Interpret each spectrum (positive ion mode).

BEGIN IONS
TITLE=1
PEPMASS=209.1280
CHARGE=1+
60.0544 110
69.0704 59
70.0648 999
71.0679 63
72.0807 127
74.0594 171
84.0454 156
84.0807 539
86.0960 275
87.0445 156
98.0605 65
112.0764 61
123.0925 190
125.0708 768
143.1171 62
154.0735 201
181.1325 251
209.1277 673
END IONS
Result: Composition C11H17N2O2+; not identified further. Likely class: Carboxylic acids and derivatives. tR 2.7 min.
Fragment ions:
  69.0704: C5H9+
  70.0648: C4H8N+
  72.0807: C4H10N+
  74.0594: C3H8NO+
  84.0454: C4H6NO+
  84.0807: C5H10N+
  86.0960: C5H12N+
  87.0445: C4H7O2+
  98.0605: C5H8NO+
  112.0764: C6H10NO+
  123.0925: C7H11N2+
  125.0708: C6H9N2O+
  143.1171: C7H15N2O+
  154.0735: C7H10N2O2+•
  209.1277: precursor

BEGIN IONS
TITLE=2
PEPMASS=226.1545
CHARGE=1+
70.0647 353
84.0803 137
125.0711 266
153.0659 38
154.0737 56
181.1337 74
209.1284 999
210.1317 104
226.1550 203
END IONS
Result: C11H20N3O2+; most likely C11H19N3O2 as [M+H]+. No structure assigned. Likely class: Carboxylic acids and derivatives. tR 2.7 min.
Fragment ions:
  70.0647: C4H8N+
  84.0803: C5H10N+
  125.0711: C6H9N2O+
  181.1337: C10H17N2O+
  209.1284: C11H17N2O2+
  226.1550: precursor
Candidates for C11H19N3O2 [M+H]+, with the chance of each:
  NCCCCC1NC(=O)C2CCCN2C1=O: 0.30
  none of these: 0.70

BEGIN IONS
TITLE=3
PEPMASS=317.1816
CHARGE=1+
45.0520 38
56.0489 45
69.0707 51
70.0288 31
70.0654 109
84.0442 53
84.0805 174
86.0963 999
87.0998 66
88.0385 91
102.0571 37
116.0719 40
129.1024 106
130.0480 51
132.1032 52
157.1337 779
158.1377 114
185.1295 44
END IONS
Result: C13H25N4O5+; most likely C13H24N4O5 as [M+H]+. No structure assigned. Likely class: Polypeptides. tR 2.7 min.
Fragment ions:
  56.0489: C3H6N+
  69.0707: C5H9+
  70.0654: C4H8N+
  84.0442: C4H6NO+
  84.0805: C5H10N+
  86.0963: C5H12N+
  88.0385: C3H6NO2+
  129.1024: C6H13N2O+
  157.1337: C8H17N2O+
  185.1295: C9H17N2O2+
Candidates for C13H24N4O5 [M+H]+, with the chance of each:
  Ala-Ile-Asn, CCC(C)C(NC(=O)C(C)N)C(=O)NC(CC(N)=O)C(=O)O: 0.16
  none of these: 0.84

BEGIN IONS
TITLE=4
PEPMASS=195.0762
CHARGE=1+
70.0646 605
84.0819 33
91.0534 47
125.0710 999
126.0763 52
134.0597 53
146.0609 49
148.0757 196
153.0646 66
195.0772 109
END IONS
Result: Composition C9H11N2O3+; not identified further. tR 2.7 min.
Fragment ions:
  70.0646: C4H8N+
  91.0534: C7H7+
  125.0710: C6H9N2O+
  134.0597: C8H8NO+
  195.0772: precursor

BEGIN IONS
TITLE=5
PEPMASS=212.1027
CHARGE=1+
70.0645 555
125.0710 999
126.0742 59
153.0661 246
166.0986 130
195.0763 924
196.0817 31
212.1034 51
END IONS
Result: Composition C9H14N3O3+; not identified further. Likely class: Carboxylic acids and derivatives. tR 2.7 min.
Fragment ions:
  70.0645: C4H8N+
  125.0710: C6H9N2O+
  153.0661: C7H9N2O2+
  166.0986: C8H12N3O+
  195.0763: C9H11N2O3+
  212.1034: precursor

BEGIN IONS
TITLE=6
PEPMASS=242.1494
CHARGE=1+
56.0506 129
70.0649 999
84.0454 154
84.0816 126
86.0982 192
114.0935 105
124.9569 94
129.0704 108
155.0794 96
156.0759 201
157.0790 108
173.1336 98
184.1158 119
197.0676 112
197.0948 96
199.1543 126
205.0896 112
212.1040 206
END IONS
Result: Composition C11H20N3O3+; not identified further. This ion alone may not settle the call. tR 2.8 min.
Fragment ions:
  70.0649: C4H8N+
  84.0454: C4H6NO+
  84.0816: C5H10N+
  129.0704: C10H9+
  156.0759: C6H10N3O2+
  212.1040: C9H14N3O3+

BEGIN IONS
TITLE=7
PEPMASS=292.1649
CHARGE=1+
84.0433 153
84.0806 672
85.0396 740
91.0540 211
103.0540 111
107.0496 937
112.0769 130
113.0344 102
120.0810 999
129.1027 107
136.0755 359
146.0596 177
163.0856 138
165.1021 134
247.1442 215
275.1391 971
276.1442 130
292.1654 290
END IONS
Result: Ion formula probably C15H22N3O3+. tR 2.8 min.
Fragment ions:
  84.0806: C5H10N+
  85.0396: C3H5N2O+
  91.0540: C7H7+
  103.0540: C8H7+
  107.0496: C7H7O+
  113.0344: C4H5N2O2+
  120.0810: C8H10N+
  129.1027: C6H13N2O+
  136.0755: C8H10NO+
  146.0596: C9H8NO+
  165.1021: C9H13N2O+
  247.1442: C14H19N2O2+
  275.1391: C15H19N2O3+
  292.1654: precursor

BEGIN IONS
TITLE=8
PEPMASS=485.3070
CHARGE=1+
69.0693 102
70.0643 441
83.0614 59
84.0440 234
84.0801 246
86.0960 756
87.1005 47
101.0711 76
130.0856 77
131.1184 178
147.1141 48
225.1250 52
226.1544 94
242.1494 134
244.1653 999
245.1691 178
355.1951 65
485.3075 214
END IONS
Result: C22H41N6O6+; most likely C22H40N6O6 as [M+H]+. No structure assigned. Likely class: Polypeptides. tR 2.8 min.
Fragment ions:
  69.0693: C5H9+
  70.0643: C4H8N+
  83.0614: C4H7N2+
  84.0440: C4H6NO+
  84.0801: C5H10N+
  86.0960: C5H12N+
  101.0711: C4H9N2O+
  130.0856: C6H12NO2+
  131.1184: C6H15N2O+
  226.1544: C11H20N3O2+
  242.1494: C11H20N3O3+
  244.1653: C11H22N3O3+
  485.3075: precursor
Candidates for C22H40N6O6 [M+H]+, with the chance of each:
  CCC(C)C(N)C(=O)NC(CCC(N)=O)C(=O)N1CCCC1C(=O)NC(CCCCN)C(=O)O (in silico): 0.17
  CC(C)CC(N)C(=O)NC(CCC(N)=O)C(=O)N1CCCC1C(=O)NC(CCCCN)C(=O)O (in silico): 0.03
  none of these: 0.80

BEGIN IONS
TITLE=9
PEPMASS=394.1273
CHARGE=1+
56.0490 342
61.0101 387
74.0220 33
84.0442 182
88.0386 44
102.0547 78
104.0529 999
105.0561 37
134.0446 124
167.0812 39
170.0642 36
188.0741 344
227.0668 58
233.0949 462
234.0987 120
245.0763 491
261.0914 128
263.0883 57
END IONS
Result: C14H24N3O8S+; most likely C14H23N3O8S as [M+H]+. No structure assigned. tR 2.8 min.
Fragment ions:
  56.0490: C3H6N+
  61.0101: C2H5S+
  84.0442: C4H6NO+
  88.0386: C3H6NO2+
  102.0547: C4H8NO2+
  104.0529: C4H10NS+
  134.0446: C4H8NO4+
  188.0741: C8H14NO2S+
  227.0668: C9H11N2O5+
  233.0949: C9H17N2O3S+
  245.0763: C9H13N2O6+
  261.0914: C10H17N2O4S+
  263.0883: C9H15N2O7+
Candidates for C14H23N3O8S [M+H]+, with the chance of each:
  Met-Glu-Asp, CSCCC(N)C(=O)NC(CCC(=O)O)C(=O)NC(CC(=O)O)C(=O)O: 0.47
  none of these: 0.53

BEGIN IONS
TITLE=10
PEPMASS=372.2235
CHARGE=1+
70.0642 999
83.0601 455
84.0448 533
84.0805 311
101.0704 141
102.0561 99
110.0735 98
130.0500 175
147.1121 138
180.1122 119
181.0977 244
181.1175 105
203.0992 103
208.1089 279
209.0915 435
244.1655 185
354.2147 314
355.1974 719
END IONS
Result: C16H30N5O5+; most likely C16H29N5O5 as [M+H]+. No structure assigned. tR 2.9 min.
Fragment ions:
  70.0642: C4H8N+
  83.0601: C4H7N2+
  84.0448: C4H6NO+
  84.0805: C5H10N+
  101.0704: C4H9N2O+
  130.0500: C5H8NO3+
  147.1121: C6H15N2O2+
  181.0977: C9H13N2O2+
  208.1089: C10H14N3O2+
  209.0915: C10H13N2O3+
  244.1655: C11H22N3O3+
  354.2147: C16H28N5O4+
  355.1974: C16H27N4O5+
Candidates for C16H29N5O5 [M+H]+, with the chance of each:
  Gln-Pro-Lys, NCCCCC(NC(=O)C1CCCN1C(=O)C(N)CCC(N)=O)C(=O)O: 0.34
  none of these: 0.66

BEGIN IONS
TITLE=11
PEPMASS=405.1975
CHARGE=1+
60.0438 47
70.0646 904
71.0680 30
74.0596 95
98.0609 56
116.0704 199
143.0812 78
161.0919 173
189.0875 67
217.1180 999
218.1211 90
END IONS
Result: C16H29N4O8+; most likely C16H28N4O8 as [M+H]+. No structure assigned. Likely class: Polypeptides. tR 2.9 min.
Fragment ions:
  60.0438: C2H6NO+
  70.0646: C4H8N+
  74.0596: C3H8NO+
  98.0609: C5H8NO+
  116.0704: C5H10NO2+
  143.0812: C6H11N2O2+
  161.0919: C6H13N2O3+
  189.0875: C7H13N2O4+
  217.1180: C9H17N2O4+
Candidates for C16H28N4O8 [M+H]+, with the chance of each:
  CC(O)C(NC(=O)C1CCCN1C(=O)C(NC(=O)C(N)CO)C(C)O)C(=O)O (in silico): 0.18
  none of these: 0.82

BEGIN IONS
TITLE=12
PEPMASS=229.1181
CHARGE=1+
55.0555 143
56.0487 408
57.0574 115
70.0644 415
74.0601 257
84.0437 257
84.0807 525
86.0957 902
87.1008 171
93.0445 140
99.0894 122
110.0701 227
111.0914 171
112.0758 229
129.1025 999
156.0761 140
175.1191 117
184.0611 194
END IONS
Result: Composition C10H17N2O4+; not identified further. tR 2.9 min.
Fragment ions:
  56.0487: C3H6N+
  70.0644: C4H8N+
  74.0601: C3H8NO+
  84.0437: C4H6NO+
  84.0807: C5H10N+
  86.0957: C5H12N+
  93.0445: C5H5N2+
  111.0914: C6H11N2+
  112.0758: C6H10NO+
  129.1025: C6H13N2O+
  184.0611: C8H10NO4+

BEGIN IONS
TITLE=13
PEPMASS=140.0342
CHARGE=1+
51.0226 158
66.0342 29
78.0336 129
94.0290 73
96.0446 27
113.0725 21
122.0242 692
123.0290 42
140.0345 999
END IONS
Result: C6H5NO3, seen as [M+H]+. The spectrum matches 6-hydroxynicotinate, O=C(O)c1ccc(O)nc1 (MSI level 2). (Organoheterocyclic compounds > Pyridines and derivatives). tR 2.9 min.
Fragment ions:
  51.0226: C4H3+
  66.0342: C4H4N+
  78.0336: C5H4N+
  94.0290: C5H4NO+
  122.0242: C6H4NO2+
  140.0345: precursor

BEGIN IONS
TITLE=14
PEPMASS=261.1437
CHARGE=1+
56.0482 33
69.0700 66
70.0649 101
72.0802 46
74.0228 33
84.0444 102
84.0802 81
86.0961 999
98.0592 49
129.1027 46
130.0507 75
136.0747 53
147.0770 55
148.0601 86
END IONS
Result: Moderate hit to Leu-Glu, CC(C)CC(N)C(=O)NC(CCC(=O)O)C(=O)O; C11H20N2O5 as [M+H]+. The formula is firmer than the structure. Belongs to Organic acids and derivatives > Carboxylic acids and derivatives. tR 3.0 min.
Fragment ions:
  69.0700: C5H9+
  70.0649: C4H8N+
  72.0802: C4H10N+
  84.0444: C4H6NO+
  84.0802: C5H10N+
  86.0961: C5H12N+
  129.1027: C6H13N2O+
  130.0507: C5H8NO3+
  147.0770: C5H11N2O3+
  148.0601: C5H10NO4+

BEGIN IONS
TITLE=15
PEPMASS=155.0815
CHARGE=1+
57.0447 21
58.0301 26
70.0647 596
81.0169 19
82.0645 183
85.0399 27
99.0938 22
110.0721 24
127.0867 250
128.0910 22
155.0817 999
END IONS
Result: Composition C7H11N2O2+; not identified further. Likely class: Carboxylic acids and derivatives. May be an in-source fragment. tR 3.0 min.
Fragment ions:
  70.0647: C4H8N+
  82.0645: C5H8N+
  85.0399: C3H5N2O+
  127.0867: C6H11N2O+
  155.0817: precursor

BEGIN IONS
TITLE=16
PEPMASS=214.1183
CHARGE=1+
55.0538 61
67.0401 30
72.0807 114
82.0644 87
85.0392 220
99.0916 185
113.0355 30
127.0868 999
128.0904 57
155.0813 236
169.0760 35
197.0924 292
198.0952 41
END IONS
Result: C9H16N3O3+; most likely C9H15N3O3 as [M+H]+. No structure assigned. Likely class: Carboxylic acids and derivatives. tR 3.1 min.
Fragment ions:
  55.0538: C4H7+
  72.0807: C4H10N+
  82.0644: C5H8N+
  85.0392: C3H5N2O+
  99.0916: C5H11N2+
  127.0868: C6H11N2O+
  155.0813: C7H11N2O2+
  197.0924: C9H13N2O3+
Candidates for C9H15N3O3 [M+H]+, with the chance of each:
  2-[(2S,5S)-3,6-dioxo-5-propan-2-ylpiperazin-2-yl]acetamide, CC(C)C1NC(=O)C(CC(N)=O)NC1=O (in silico): 0.19
  none of these: 0.81

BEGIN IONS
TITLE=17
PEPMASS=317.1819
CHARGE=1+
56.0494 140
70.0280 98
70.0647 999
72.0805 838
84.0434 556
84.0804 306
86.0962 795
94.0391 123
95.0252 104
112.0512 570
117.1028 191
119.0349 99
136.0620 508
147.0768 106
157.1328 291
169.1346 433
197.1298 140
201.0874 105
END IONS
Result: C13H25N4O5+; most likely C13H24N4O5 as [M+H]+. No structure assigned. tR 3.1 min.
Fragment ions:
  56.0494: C3H6N+
  70.0280: C3H4NO+
  70.0647: C4H8N+
  72.0805: C4H10N+
  84.0804: C5H10N+
  86.0962: C5H12N+
  94.0391: C4H4N3+
  112.0512: C4H6N3O+
  117.1028: C5H13N2O+
  147.0768: C5H11N2O3+
  157.1328: C8H17N2O+
  169.1346: C9H17N2O+
  201.0874: C8H13N2O4+

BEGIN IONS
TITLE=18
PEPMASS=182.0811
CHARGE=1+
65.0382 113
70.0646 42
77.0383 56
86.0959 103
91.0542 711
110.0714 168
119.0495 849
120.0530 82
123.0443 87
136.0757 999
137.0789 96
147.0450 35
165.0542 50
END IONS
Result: Formula C9H11NO3, ion [M+H]+. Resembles Tyrosine (NC(Cc1ccc(O)cc1)C(=O)O) but not peak for peak; possibly an isomer. Could also be 3-Hydroxyphenylalanine (NC(Cc1cccc(O)c1)C(=O)O). Belongs to Organic acids and derivatives / Carboxylic acids and derivatives. tR 3.1 min.
Fragment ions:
  65.0382: C5H5+
  77.0383: C6H5+
  91.0542: C7H7+
  119.0495: C8H7O+
  123.0443: C7H7O2+
  136.0757: C8H10NO+
  147.0450: C9H7O2+
  165.0542: C9H9O3+

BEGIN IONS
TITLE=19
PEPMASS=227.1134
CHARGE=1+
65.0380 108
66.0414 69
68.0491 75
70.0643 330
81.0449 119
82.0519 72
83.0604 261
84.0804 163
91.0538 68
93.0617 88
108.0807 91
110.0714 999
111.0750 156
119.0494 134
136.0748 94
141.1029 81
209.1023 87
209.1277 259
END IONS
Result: C9H15N4O3+; most likely C9H14N4O3 as [M+H]+. No structure assigned. tR 3.1 min.
Fragment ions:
  65.0380: C5H5+
  68.0491: C4H6N+
  70.0643: C4H8N+
  81.0449: C4H5N2+
  83.0604: C4H7N2+
  84.0804: C5H10N+
  91.0538: C7H7+
  108.0807: C7H10N+
  110.0714: C5H8N3+
  141.1029: C7H13N2O+
Candidates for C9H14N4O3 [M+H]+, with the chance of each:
  Carnosine, NCCC(=O)NC(Cc1cnc[nH]1)C(=O)O: 0.16
  CC(NC(=O)C(N)Cc1cnc[nH]1)C(=O)O: 0.12
  Alanylhistidine, CC(N)C(=O)NC(Cc1cnc[nH]1)C(=O)O: 0.08
  none of these: 0.64

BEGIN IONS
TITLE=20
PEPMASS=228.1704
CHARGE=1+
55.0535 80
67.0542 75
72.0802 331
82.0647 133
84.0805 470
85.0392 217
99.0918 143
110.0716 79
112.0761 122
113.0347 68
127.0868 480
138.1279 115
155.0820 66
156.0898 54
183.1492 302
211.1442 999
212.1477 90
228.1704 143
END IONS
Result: Composition C11H22N3O2+; not identified further. Likely class: Carboxylic acids and derivatives. tR 3.2 min.
Fragment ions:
  55.0535: C4H7+
  67.0542: C5H7+
  72.0802: C4H10N+
  82.0647: C5H8N+
  84.0805: C5H10N+
  85.0392: C3H5N2O+
  99.0918: C5H11N2+
  110.0716: C5H8N3+
  112.0761: C6H10NO+
  113.0347: C4H5N2O2+
  127.0868: C6H11N2O+
  138.1279: C9H16N+
  155.0820: C7H11N2O2+
  183.1492: C10H19N2O+
  211.1442: C11H19N2O2+
  228.1704: precursor
Candidates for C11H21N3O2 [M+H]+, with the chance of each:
  3-(4-aminobutyl)-6-propan-2-ylpiperazine-2,5-dione, CC(C)C1NC(=O)C(CCCCN)NC1=O (in silico): 0.10
  none of these: 0.90

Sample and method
Organism: Pseudomonas aeruginosa
Mass spectrometer: timsTOF Pro
Study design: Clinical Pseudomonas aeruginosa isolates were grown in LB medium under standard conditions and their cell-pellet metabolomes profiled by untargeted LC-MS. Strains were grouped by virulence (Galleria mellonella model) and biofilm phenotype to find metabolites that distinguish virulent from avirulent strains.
Extract: methanol
Time: grown to OD600 about 2
Method: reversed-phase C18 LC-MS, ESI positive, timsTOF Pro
Material: bacterial cell pellet
Strain: isolate ESP088
Medium: LB medium
Study: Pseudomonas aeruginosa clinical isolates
